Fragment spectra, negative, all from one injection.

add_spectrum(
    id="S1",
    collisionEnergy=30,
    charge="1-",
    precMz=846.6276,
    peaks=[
    (59.0138, 135, "C2H3O2-"),
    (78.9593, 61, "O3P-"),
    (91.9400, 54),
    (97.0288, 88, "C5H5O2-"),
    (161.1810, 58),
    (169.0488, 55),
    (254.8807, 60),
    (255.2335, 84, "C16H31O2-"),
    (281.2487, 1000, "C18H33O2-"),
    (283.2645, 309, "C18H35O2-"),
    (309.2811, 116, "C20H37O2-"),
    (343.7297, 69),
    (368.8266, 65),
    (589.9154, 69),
    (613.5045, 61, "C36H69O7-"),
    (772.5877, 250, "C43H83NO8P- (loss of C3H6O2)")
]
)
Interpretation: Level 3: PC 18:0_18:1 | C44H86NO8P | [M+CH3COO]-. Double-bond positions are not determined. RT 921 s.

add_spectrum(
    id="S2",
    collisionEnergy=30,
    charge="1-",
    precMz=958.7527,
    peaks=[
    (97.0292, 33),
    (168.0428, 35),
    (253.2170, 43, "C16H29O2-"),
    (255.2336, 138, "C16H31O2-"),
    (281.2486, 1000, "C18H33O2-"),
    (309.2798, 227, "C20H37O2-"),
    (367.3571, 91, "C24H47O2-"),
    (393.3720, 79, "C26H49O2-"),
    (395.3896, 528, "C26H51O2-"),
    (421.4052, 234, "C28H53O2-"),
    (423.4216, 45, "C28H55O2-"),
    (884.7151, 460)
]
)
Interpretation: [M+CH3COO]- of PC 18:1_26:0, C52H102NO8P (rule-based lipid annotation). Double-bond positions are not determined. RT 922 s.

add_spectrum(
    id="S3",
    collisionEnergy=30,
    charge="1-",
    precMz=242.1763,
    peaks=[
    (59.0137, 160, "C2H3O2-"),
    (96.9910, 25),
    (97.0276, 98),
    (97.0343, 53),
    (145.1893, 26),
    (181.1603, 267, "C12H21O- (loss of CH3NO2)"),
    (199.9769, 29),
    (200.0491, 34),
    (224.1652, 43, "C13H22NO2- (loss of H2O)"),
    (225.1498, 445, "C13H21O3- (loss of NH3)"),
    (242.1765, 1000, "precursor")
]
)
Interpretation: Ion C13H24NO3-, likely [M-H]- of C13H25NO3; structure open. Likely class: Fatty Acyls. Estimated probability 0.96. RT 923 s.
Structure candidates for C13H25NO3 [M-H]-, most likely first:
  13-amino-13-oxotridecanoic acid, NC(=O)CCCCCCCCCCCC(=O)O (in silico), p=0.17
  something else, p=0.83

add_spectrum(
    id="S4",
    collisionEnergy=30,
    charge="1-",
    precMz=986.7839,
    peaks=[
    (78.9591, 110, "O3P-"),
    (97.0285, 346, "C5H5O2-"),
    (134.0649, 52),
    (141.0178, 53),
    (163.9808, 50),
    (168.0441, 82, "C4H11NO4P-"),
    (203.1463, 94),
    (221.8818, 60),
    (227.2020, 249, "C14H27O2-"),
    (237.8840, 48),
    (255.2335, 648, "C16H31O2-"),
    (281.2484, 557, "C18H33O2-"),
    (283.2630, 119, "C18H35O2-"),
    (309.2787, 209, "C20H37O2-"),
    (337.3105, 67, "C22H41O2-"),
    (395.3892, 151, "C26H51O2-"),
    (421.4056, 488, "C28H53O2-"),
    (423.4199, 539, "C28H55O2-"),
    (449.4372, 1000, "C30H57O2-"),
    (477.4684, 170, "C32H61O2-"),
    (828.6194, 57),
    (899.2806, 56),
    (912.7451, 815),
    (950.6367, 63),
    (978.4612, 58)
]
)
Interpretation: phosphatidylcholine; PC 20:1_26:0; C54H106NO8P; [M+CH3COO]-. Double-bond positions are not determined. RT 927 s.

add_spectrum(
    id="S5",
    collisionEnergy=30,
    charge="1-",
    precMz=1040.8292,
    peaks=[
    (76.1032, 39),
    (78.9591, 64, "O3P-"),
    (88.0869, 38),
    (97.0295, 74, "C5H5O2-"),
    (168.0441, 43, "C4H11NO4P-"),
    (190.9318, 43),
    (227.2032, 44, "C14H27O2-"),
    (253.2177, 386, "C16H29O2-"),
    (255.2327, 83, "C16H31O2-"),
    (281.2489, 1000, "C18H33O2-"),
    (382.1659, 47),
    (421.8820, 44),
    (477.4682, 549, "C32H61O2-"),
    (503.4821, 77, "C34H63O2-"),
    (505.4992, 224, "C34H65O2-"),
    (653.8923, 44),
    (702.5377, 51),
    (966.7911, 385, "C57H109NO8P- (loss of C3H6O2)"),
    (986.6081, 51)
]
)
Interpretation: Ion C60H115NO10P-, likely [M+CH3COO]- of C58H112NO8P; structure open. Likely class: Glycerophospholipids. Estimated probability 0.92. RT 955 s.

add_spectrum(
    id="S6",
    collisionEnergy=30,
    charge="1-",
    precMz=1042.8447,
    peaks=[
    (78.9591, 46, "O3P-"),
    (97.0324, 61),
    (212.7545, 38),
    (255.2332, 1000, "C16H31O2-"),
    (281.2503, 78, "C18H33O2-"),
    (283.2644, 93, "C18H35O2-"),
    (449.4373, 44, "C30H57O2-"),
    (477.4723, 215),
    (478.4625, 53, "C31H60NO2-"),
    (505.4991, 881, "C34H65O2-"),
    (824.3605, 57),
    (968.8075, 334)
]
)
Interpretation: Ion C60H117NO10P-, likely [M+CH3COO]- of C58H114NO8P; structure open. Likely class: Glycerophospholipids. Estimated probability 0.91. RT 965 s.

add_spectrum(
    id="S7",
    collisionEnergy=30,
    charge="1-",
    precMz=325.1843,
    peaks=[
    (59.0136, 8, "C2H3O2-"),
    (92.9282, 6),
    (97.0270, 6),
    (121.0294, 13, "C7H5O2-"),
    (161.0109, 8),
    (183.0116, 32, "C8H7O3S-"),
    (188.8945, 6),
    (202.2032, 6),
    (325.1845, 1000, "precursor")
]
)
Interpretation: Ion C18H29O3S-, likely [M-H]- of C18H30O3S; structure open. Likely class: Benzene and substituted derivatives. Estimated probability 0.95. RT 1064 s.
Structure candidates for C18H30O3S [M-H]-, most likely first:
  Dodecylbenzenesulfonic acid, CCCCCCCCCCCCc1ccc(S(=O)(=O)O)cc1, p=0.30
  4-dodecan-3-ylbenzenesulfonic acid, CCCCCCCCCC(CC)c1ccc(S(=O)(=O)O)cc1, p=0.09
  2-dodecylbenzenesulfonic acid, CCCCCCCCCCCCc1ccccc1S(=O)(=O)O, p=0.09
  3-dodecylbenzenesulfonic acid, CCCCCCCCCCCCc1cccc(S(=O)(=O)O)c1, p=0.06
  4-dodecan-5-ylbenzenesulfonic acid, CCCCCCCC(CCCC)c1ccc(S(=O)(=O)O)cc1, p=0.04
  something else, p=0.42

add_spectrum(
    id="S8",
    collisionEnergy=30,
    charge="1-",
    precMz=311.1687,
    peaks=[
    (61.9884, 9),
    (71.9174, 5),
    (97.0304, 13, "C5H5O2-"),
    (160.1066, 5),
    (183.0117, 32, "C8H7O3S-"),
    (184.0208, 6, "C8H8O3S-•"),
    (311.1688, 1000, "precursor")
]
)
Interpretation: The ion is C17H27O3S-. Likely class: Benzene and substituted derivatives. Estimated probability 0.97. RT 1186 s.

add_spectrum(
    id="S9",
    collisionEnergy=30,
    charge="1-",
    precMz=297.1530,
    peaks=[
    (59.0136, 18, "C2H3O2-"),
    (97.0306, 37, "C5H5O2-"),
    (121.0294, 25, "C7H5O2-"),
    (183.0123, 40, "C8H7O3S-"),
    (270.1288, 15, "C14H22O3S-•"),
    (297.1530, 1000, "precursor")
]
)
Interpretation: Level 4: C16H26O3S | [M-H]-. RT 1270 s.

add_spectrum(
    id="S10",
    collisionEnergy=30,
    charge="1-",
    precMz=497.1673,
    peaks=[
    (60.9411, 79),
    (65.0484, 123),
    (97.0332, 95),
    (121.0297, 105, "C7H5O2-"),
    (161.0560, 102),
    (164.9206, 88),
    (171.9833, 964, "C6H4O4S-•"),
    (172.9920, 241, "C6H5O4S-"),
    (270.7220, 99),
    (417.2098, 174, "C24H33O4S- (loss of SO3)"),
    (497.1671, 1000, "precursor")
]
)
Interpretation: Ion C24H33O7S2-, likely [M-H]- of C24H34O7S2; structure open. Likely class: Benzene and substituted derivatives. Estimated probability 0.94. RT 1320 s.
Structure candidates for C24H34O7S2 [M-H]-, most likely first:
  3-dodecyl-4-(4-sulfophenoxy)benzenesulfonic acid, CCCCCCCCCCCCc1cc(S(=O)(=O)O)ccc1Oc1ccc(S(=O)(=O)O)cc1, p=0.11
  4-dodecyl-2-(4-sulfophenoxy)benzenesulfonic acid, CCCCCCCCCCCCc1ccc(S(=O)(=O)O)c(Oc2ccc(S(=O)(=O)O)cc2)c1, p=0.10
  2-dodecyl-4-(4-sulfophenoxy)benzenesulfonic acid, CCCCCCCCCCCCc1cc(Oc2ccc(S(=O)(=O)O)cc2)ccc1S(=O)(=O)O, p=0.08
  5-dodecyl-2-(4-sulfophenoxy)benzenesulfonic acid, CCCCCCCCCCCCc1ccc(Oc2ccc(S(=O)(=O)O)cc2)c(S(=O)(=O)O)c1, p=0.05
  something else, p=0.66

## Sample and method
Organism: Mus musculus
MS platform: Thermo Q Exactive Plus Orbitrap
Preparation in this study: Cell pellets extracted with methyl-tert-butyl ether in HCl/methanol with SPLASH lipid standards; organic phase dried. Reversed-phase C18 LC (Vanquish Horizon), Q Exactive Plus, positive and negative modes, ddMS2.
Strain: N2A Piezo1 knockout cell line
Method: negative ionization, reversed phase lipidomics
Material: Neuro2A cells
Time: 48 hours after transfection
This injection: chromatography: Reversed phase; Agilent InfinityLab Poroshell 120 EC-C18 (100 x 3mm,2.7um)
Data set: Analysis of lipid profiles of N2A-Pz1-KO cells expressing tdTOMATO-vector (mock), TMEM120A, or TMEM120B
Accession: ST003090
